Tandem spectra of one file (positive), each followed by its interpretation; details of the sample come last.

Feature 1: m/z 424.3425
mz 81.0700 intens 11 <C6H9+> / mz 85.0285 intens 100 <C4H5O2+> / mz 90.9767 intens 16 / mz 95.0855 intens 10 <C7H11+> / mz 109.1013 intens 9 <C8H13+> / mz 121.1014 intens 10 <C9H13+> / mz 161.1330 intens 5 <C12H17+> / mz 163.1479 intens 5 <C12H19+> / mz 175.1477 intens 9 <C13H19+> / mz 187.1485 intens 5 <C14H19+> / mz 220.9344 intens 5 / mz 365.2707 intens 9 <C22H37O4+ (C3H9N lost)> / mz 371.2960 intens 21 <C25H39O2+ (2 H2O + NH3 lost)> / mz 424.3429 intens 42 <precursor>
-> Level 3: CAR 18:2 | C25H45NO4 | [M+H]+. RT = 6.7 min

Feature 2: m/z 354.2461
mz 67.0546 intens 69 <C5H7+> / mz 79.0545 intens 45 <C6H7+> / mz 81.0701 intens 87 <C6H9+> / mz 85.0108 intens 76 <C4H5S+> / mz 93.0698 intens 64 <C7H9+> / mz 95.0856 intens 100 <C7H11+> / mz 105.0697 intens 54 <C8H9+> / mz 107.0858 intens 61 <C8H11+> / mz 109.1013 intens 45 <C8H13+> / mz 119.0857 intens 46 <C9H11+> / mz 127.0212 intens 94 <C6H7OS+> / mz 145.1013 intens 41 <C11H13+> / mz 157.1042 intens 42 <C9H17S+> / mz 337.2186 intens 84 <C20H33O2S+ (NH3 lost)>
-> Formula only (level 4): ion C20H36NO2S+; adduct uncertain. RT = 5.6 min

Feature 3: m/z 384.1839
mz 67.0546 intens 5 <C5H7+> / mz 69.0702 intens 9 <C5H9+> / mz 81.0701 intens 16 <C6H9+> / mz 95.0857 intens 12 <C7H11+> / mz 109.1009 intens 11 <C8H13+> / mz 121.1015 intens 5 <C9H13+> / mz 135.1171 intens 6 <C10H15+> / mz 196.0609 intens 6 <C9H10NO4+> / mz 282.1522 intens 25 <C15H24NO2S+> / mz 320.1678 intens 5 <C18H26NO2S+ (CH2O2 + H2O lost)> / mz 324.1626 intens 100 <C17H26NO3S+ (C2H4O2 lost)> / mz 325.1647 intens 10 / mz 366.1747 intens 22 <C19H28NO4S+ (H2O lost)> / mz 384.1851 intens 16 <precursor>
-> Best ion formula, uncertain: C19H30NO5S+. RT = 6.0 min.
Ranked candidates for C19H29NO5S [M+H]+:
- CC1=CC(=O)OC2CC(CCCCCCC1)OC(O)(C1CSC(=O)N1)C2: 0.17
- something else: 0.83

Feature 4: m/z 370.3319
mz 57.0704 intens 4 <C4H9+> / mz 67.0545 intens 5 <C5H7+> / mz 81.0702 intens 10 <C6H9+> / mz 82.0654 intens 14 <C5H8N+> / mz 83.0855 intens 4 / mz 95.0856 intens 13 <C7H11+> / mz 107.0855 intens 4 / mz 121.1012 intens 4 / mz 149.1322 intens 5 <C11H17+> / mz 189.0741 intens 5 / mz 215.1812 intens 4 / mz 264.2684 intens 100 <C18H34N+> / mz 265.2714 intens 4 / mz 282.2793 intens 6 <C18H36NO+ (C4H8O2 lost)>
-> Ion C22H44NO3+, likely [M+H]+ of C22H43NO3; structure open. Class: Sphingolipids. RT = 6.7 min

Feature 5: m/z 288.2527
mz 69.0701 intens 25 <C5H9+> / mz 81.0701 intens 16 <C6H9+> / mz 83.0857 intens 30 <C6H11+> / mz 85.1012 intens 53 <C6H13+> / mz 90.9767 intens 84 / mz 95.0855 intens 31 <C7H11+> / mz 97.1013 intens 26 <C7H13+> / mz 109.1011 intens 20 <C8H13+> / mz 111.1169 intens 15 <C8H15+> / mz 113.0962 intens 64 <C7H13O+> / mz 217.1957 intens 24 <C16H25+ (H9NO3 lost)> / mz 220.9349 intens 20 / mz 235.2054 intens 21 <C16H27O+ (2 H2O + NH3 lost)> / mz 271.2265 intens 100 <C16H31O3+ (NH3 lost)>
-> Ion C16H34NO3+, likely [M+NH4]+ of C16H30O3; structure open. Class: Fatty Acyls. RT = 6.4 min

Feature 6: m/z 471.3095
mz 95.0854 intens 58 <C7H11+> / mz 107.0854 intens 30 <C8H11+> / mz 109.1013 intens 31 <C8H13+> / mz 119.0854 intens 57 <C9H11+> / mz 121.1013 intens 35 <C9H13+> / mz 135.1168 intens 31 <C10H15+> / mz 145.1011 intens 56 <C11H13+> / mz 149.1324 intens 38 <C11H17+> / mz 159.1172 intens 40 <C12H15+> / mz 173.1326 intens 67 <C13H17+> / mz 187.1480 intens 41 <C14H19+> / mz 407.2945 intens 38 / mz 453.2998 intens 65 <C29H41O4+ (H2O lost)> / mz 471.3121 intens 100 <precursor>
-> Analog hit: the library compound | CC1(C(=O)O)CCC2(C)CCC3(C)C(=C2C1)CC(=O)C1C2(C)CCC(=O)C(C)(C)C2CCC13C | [M+H]+ | delta +1.9793 | +O -CH2. 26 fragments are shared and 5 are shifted. That gives C29H42O5 ([M+H]+). The formula is firmer than the structure. RT = 5.6 min

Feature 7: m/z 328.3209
mz 55.0548 intens 5 <C4H7+> / mz 56.0500 intens 8 <C3H6N+> / mz 67.0548 intens 9 <C5H7+> / mz 69.0703 intens 6 <C5H9+> / mz 81.0701 intens 9 <C6H9+> / mz 83.0856 intens 6 <C6H11+> / mz 93.0701 intens 9 <C7H9+> / mz 95.0855 intens 11 <C7H11+> / mz 109.1011 intens 6 <C8H13+> / mz 135.1167 intens 5 <C10H15+> / mz 280.3011 intens 11 <C19H38N+ (CH4O2 lost)> / mz 292.3001 intens 8 <C20H38N+ (2 H2O lost)> / mz 310.3099 intens 100 <C20H40NO+ (H2O lost)> / mz 311.3135 intens 9
-> Level 3: related to SPB 17:1;O2, with +C3H6 (+42.0470 Da). (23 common, 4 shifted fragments) Formula C20H41NO2, [M+H]+. Most simply C3H6 more (longer chain), position undetermined. Treat the relationship as a lead only. RT = 6.5 min

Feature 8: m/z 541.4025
mz 75.0266 intens 73 <C3H7S+> / mz 81.0701 intens 14 <C6H9+> / mz 92.0527 intens 15 <C3H10NS+> / mz 95.0854 intens 8 <C7H11+> / mz 97.1011 intens 7 <C7H13+> / mz 101.8800 intens 7 / mz 149.0966 intens 8 <C10H13O+> / mz 159.1171 intens 8 <C12H15+> / mz 162.1125 intens 100 <C7H16NO3+> / mz 163.1159 intens 38 / mz 213.1656 intens 7 / mz 253.1948 intens 7 <C19H25+> / mz 470.3445 intens 78 <C30H48NOS+ (H9NO3 lost)> / mz 488.3563 intens 14 <C30H50NO2S+ (2 H2O + NH3 lost)>
-> Ion C30H57N2O4S+, likely [M+NH4]+ of C30H53NO4S; structure open. Class: Steroids and steroid derivatives. RT = 5.9 min.
Ranked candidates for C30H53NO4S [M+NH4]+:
- CSCCNC(=O)C(C)CCCC(C)C1CCC2C3C(O)CC4CC(O)CCC4(C)C3CC(O)C12C (in silico): 0.20
- something else: 0.80

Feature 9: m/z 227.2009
mz 57.0704 intens 55 <C4H9+> / mz 69.0703 intens 100 <C5H9+> / mz 71.0859 intens 39 <C5H11+> / mz 81.0701 intens 43 <C6H9+> / mz 83.0856 intens 66 <C6H11+> / mz 95.0856 intens 56 <C7H11+> / mz 97.0649 intens 40 <C6H9O+> / mz 97.1013 intens 63 <C7H13+> / mz 109.1010 intens 43 <C8H13+> / mz 121.1014 intens 57 <C9H13+> / mz 135.1169 intens 79 / mz 149.1330 intens 40 <C11H17+ (C3H10O2 lost)> / mz 163.9652 intens 54 / mz 191.1798 intens 75 <C14H23+ (2 H2O lost)>
-> Composition C14H27O2+; not identified further. RT = 7.0 min

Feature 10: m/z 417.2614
mz 81.0701 intens 6 <C6H9+> / mz 107.0859 intens 6 <C8H11+> / mz 109.1014 intens 15 <C8H13+> / mz 119.0858 intens 38 <C9H11+> / mz 120.0888 intens 15 / mz 135.1164 intens 6 <C10H15+> / mz 159.1169 intens 6 <C12H15+> / mz 367.2249 intens 16 / mz 384.2234 intens 9 / mz 385.2352 intens 72 <C22H34NaO4+ (CH4O lost)> / mz 386.2392 intens 6 / mz 399.2511 intens 15 <C23H36NaO4+ (H2O lost)> / mz 399.3243 intens 5 / mz 417.2622 intens 100 <precursor>
-> Ion C23H38NaO5+, likely [M+Na]+ of C23H38O5; structure open. Class: Fatty Acyls. RT = 5.6 min.
Ranked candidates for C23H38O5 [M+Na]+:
- Gemeprost, CCCCC(C)(C)C(O)C=CC1C(O)CC(=O)C1CCCCC=CC(=O)OC: 0.30
- Butaprost (free acid), CCCC1(C(O)CC=CC2C(O)CC(=O)C2CCCCCCC(=O)O)CCC1: 0.08
- CCCCCC(O)C=CC1C(CC=CCCCC(=O)OC)C(=O)C(C)(C)C1O: 0.07
- CCCCC(C)(O)CC=CC1CCC(=O)C1CC=CCCCC(=O)C(O)OC: 0.06
- CCCCCCC(C=CC1C(OC)CC(=O)C1CC=CCCCC(=O)O)OC: 0.04
- something else: 0.45

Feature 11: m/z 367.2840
mz 69.0701 intens 11 / mz 71.0859 intens 12 / mz 81.0700 intens 15 <C6H9+> / mz 95.0856 intens 13 <C7H11+> / mz 109.1012 intens 11 <C8H13+> / mz 123.0804 intens 13 / mz 133.1012 intens 15 <C10H13+> / mz 147.1169 intens 10 <C11H15+> / mz 155.1065 intens 11 / mz 179.1432 intens 29 <C12H19O+> / mz 207.1022 intens 10 / mz 293.2111 intens 14 <C18H29O3+ (C4H10O lost)> / mz 331.2624 intens 33 <C22H35O2+ (2 H2O lost)> / mz 349.2739 intens 100 <C22H37O3+ (H2O lost)>
-> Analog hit: FA 18:2;O | [M+H]+ | delta +70.0419 | +C4H6O. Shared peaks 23, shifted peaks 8. Formula C22H38O4, [M+H]+. The formula is firmer than the structure. RT = 6.3 min

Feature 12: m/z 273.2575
mz 81.0704 intens 33 <C6H9+> / mz 88.0756 intens 15 / mz 95.0856 intens 82 <C7H11+> / mz 109.1012 intens 70 <C8H13+> / mz 121.1014 intens 41 <C9H13+> / mz 123.1167 intens 47 <C9H15+> / mz 133.1016 intens 55 <C10H13+> / mz 135.1171 intens 31 <C10H15+> / mz 149.1327 intens 47 <C11H17+> / mz 163.1482 intens 31 <C12H19+> / mz 191.1794 intens 45 <C14H23+ (C6H10 lost)> / mz 203.1794 intens 16 <C15H23+ (C5H10 lost)> / mz 217.1953 intens 30 <C16H25+ (C4H8 lost)> / mz 273.2578 intens 100 <precursor>
-> Composition C20H33+; not identified further. RT = 7.6 min

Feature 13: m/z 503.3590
mz 81.0702 intens 4 <C6H9+> / mz 95.0855 intens 4 <C7H11+> / mz 109.0762 intens 24 <C6H9N2+> / mz 124.0869 intens 6 <C6H10N3+> / mz 126.1027 intens 15 <C6H12N3+> / mz 153.0660 intens 9 <C7H9N2O2+> / mz 168.1136 intens 4 <C8H14N3O+> / mz 170.0926 intens 58 <C7H12N3O2+> / mz 180.1136 intens 9 <C9H14N3O+> / mz 197.1398 intens 15 <C9H17N4O+> / mz 224.1034 intens 10 <C10H14N3O3+> / mz 241.1298 intens 54 <C10H17N4O3+> / mz 242.1324 intens 3 / mz 503.3607 intens 100 <precursor>
-> Ion C28H47N4O4+, likely [M+H]+ of C28H46N4O4; structure open. RT = 5.7 min.
Ranked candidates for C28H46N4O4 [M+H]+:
- CCCCCC=CCC=CCCCCCCCC(=O)NCCC(=O)NC(Cc1cncn1C)C(=O)O (in silico): 0.22
- something else: 0.78

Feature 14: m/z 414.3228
mz 81.0702 intens 6 <C6H9+> / mz 84.0446 intens 31 <C4H6NO+> / mz 90.9767 intens 21 / mz 102.0552 intens 27 <C4H8NO2+> / mz 109.1013 intens 9 <C8H13+> / mz 115.9944 intens 5 / mz 117.9928 intens 6 / mz 118.9213 intens 6 / mz 130.0500 intens 97 <C5H8NO3+> / mz 135.1163 intens 6 / mz 148.0607 intens 100 <C5H10NO4+> / mz 149.0636 intens 6 / mz 151.0390 intens 7 / mz 226.9439 intens 6
-> C23H43NO5, seen as [M+H]+. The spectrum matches Glu-C18:0, CCCCCCCCCCCCCCCCCC(=O)NC(CCC(=O)O)C(=O)O (MSI level 2). The spectrum does not place double bonds or branches. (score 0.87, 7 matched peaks). RT = 7.6 min

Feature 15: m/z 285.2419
mz 57.0704 intens 100 <C4H9+> / mz 67.0546 intens 16 <C5H7+> / mz 69.0702 intens 39 <C5H9+> / mz 81.0701 intens 27 <C6H9+> / mz 83.0857 intens 29 <C6H11+> / mz 95.0857 intens 39 <C7H11+> / mz 97.1013 intens 33 <C7H13+> / mz 109.1013 intens 38 <C8H13+> / mz 111.1168 intens 22 <C8H15+> / mz 123.1171 intens 17 <C9H15+> / mz 127.1119 intens 53 <C8H15O+> / mz 133.1011 intens 18 <C10H13+> / mz 231.2117 intens 21 <C17H27+ (3 H2O lost)> / mz 285.2424 intens 20 <precursor>
-> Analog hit: 9,10-Dihydroxystearic acid | CCCCCCCCC(O)C(O)CCCCCCCC(=O)O | [M+H-H2O]+ | delta -14.0157 | -CH2. (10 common, 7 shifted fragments) That gives C17H33O3+. Treat the relationship as a lead only. RT = 6.8 min

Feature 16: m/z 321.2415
mz 57.0704 intens 25 <C4H9+> / mz 69.0703 intens 33 <C5H9+> / mz 81.0701 intens 44 <C6H9+> / mz 85.1013 intens 50 <C6H13+> / mz 95.0858 intens 39 <C7H11+> / mz 97.1013 intens 26 <C7H13+> / mz 109.1013 intens 26 <C8H13+> / mz 113.0962 intens 39 <C7H13O+> / mz 133.1012 intens 26 <C10H13+> / mz 151.1120 intens 35 <C10H15O+> / mz 157.1014 intens 31 <C12H13+> / mz 173.1324 intens 25 <C13H17+> / mz 303.2317 intens 30 <C20H31O2+ (H2O lost)> / mz 321.2391 intens 100 <precursor>
-> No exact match. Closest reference: FA 18:3;O ([M+H]+ 295.2268), shifted by +26.0157 (+C2H2). 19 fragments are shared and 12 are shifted. So [M+H]+ of C20H32O3. The formula is firmer than the structure. RT = 6.6 min

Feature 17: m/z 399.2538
mz 81.0701 intens 39 <C6H9+> / mz 95.0856 intens 37 <C7H11+> / mz 100.0755 intens 57 / mz 105.0700 intens 29 <C8H9+> / mz 107.0855 intens 29 <C8H11+> / mz 109.1012 intens 36 <C8H13+> / mz 119.0857 intens 24 <C9H11+> / mz 121.1015 intens 30 <C9H13+> / mz 133.1016 intens 25 <C10H13+> / mz 135.1170 intens 43 <C10H15+> / mz 147.1169 intens 32 <C11H15+> / mz 149.1324 intens 27 <C11H17+> / mz 151.0755 intens 100 <C9H11O2+> / mz 191.1067 intens 34 <C12H15O2+>
-> Composition C25H35O4+; not identified further. Class: Prenol lipids. RT = 6.1 min

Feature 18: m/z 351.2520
mz 67.0546 intens 3 / mz 81.0701 intens 3 / mz 90.9766 intens 7 / mz 95.0857 intens 4 / mz 109.1015 intens 2 / mz 111.0443 intens 2 / mz 123.0441 intens 100 <C7H7O2+> / mz 149.0598 intens 2 / mz 163.0753 intens 2 / mz 311.1878 intens 14 / mz 329.2013 intens 10 / mz 333.2422 intens 48 <C21H33O3+ (H2O lost)> / mz 334.2456 intens 3 / mz 351.2506 intens 24 <precursor>
-> C21H35O4+ fits the precursor and fragments; [M+H]+ of C21H34O4. Structure not assigned. RT = 6.2 min

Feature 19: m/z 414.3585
mz 69.0703 intens 2 <C5H9+> / mz 81.0701 intens 8 <C6H9+> / mz 86.0966 intens 100 <C5H12N+> / mz 95.0854 intens 3 <C7H11+> / mz 107.0856 intens 3 <C8H11+> / mz 109.1015 intens 2 <C8H13+> / mz 121.1012 intens 4 <C9H13+> / mz 126.0223 intens 3 / mz 132.1021 intens 84 <C6H14NO2+> / mz 345.2404 intens 12 / mz 346.2423 intens 16 / mz 350.3412 intens 3 <C23H44NO+ (CH2O2 + H2O lost)> / mz 396.3472 intens 9 <C24H46NO3+ (H2O lost)>
-> Level 3: related to the [M+H]+ ion of 3-hydroxyhexadecanoyl leucine, CCCCCCCCCCCCCC(O)CC(=O)NC(CC(C)C)C(=O)O, with +C2H4 (+28.0313 Da). (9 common, 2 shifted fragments) Likely C24H47NO4, observed as [M+H]+. Most simply C2H4 more (chain two carbons longer, or two methyls), position undetermined. The formula is firmer than the structure. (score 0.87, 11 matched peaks). RT = 7.1 min

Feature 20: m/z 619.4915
mz 96.9875 intens 3 / mz 140.0683 intens 11 / mz 148.0041 intens 10 / mz 225.2098 intens 2 / mz 269.2966 intens 2 / mz 321.2402 intens 100 <C18H34NaO3+> / mz 322.2427 intens 10 / mz 343.2219 intens 3 / mz 413.3011 intens 3 / mz 503.2548 intens 3 / mz 519.3793 intens 3
-> Ion C36H68NaO6+, likely [2M+Na]+ of C18H34O3; structure open. Class: Fatty Acyls. Another ion of the same compound would help confirm this. RT = 7.2 min
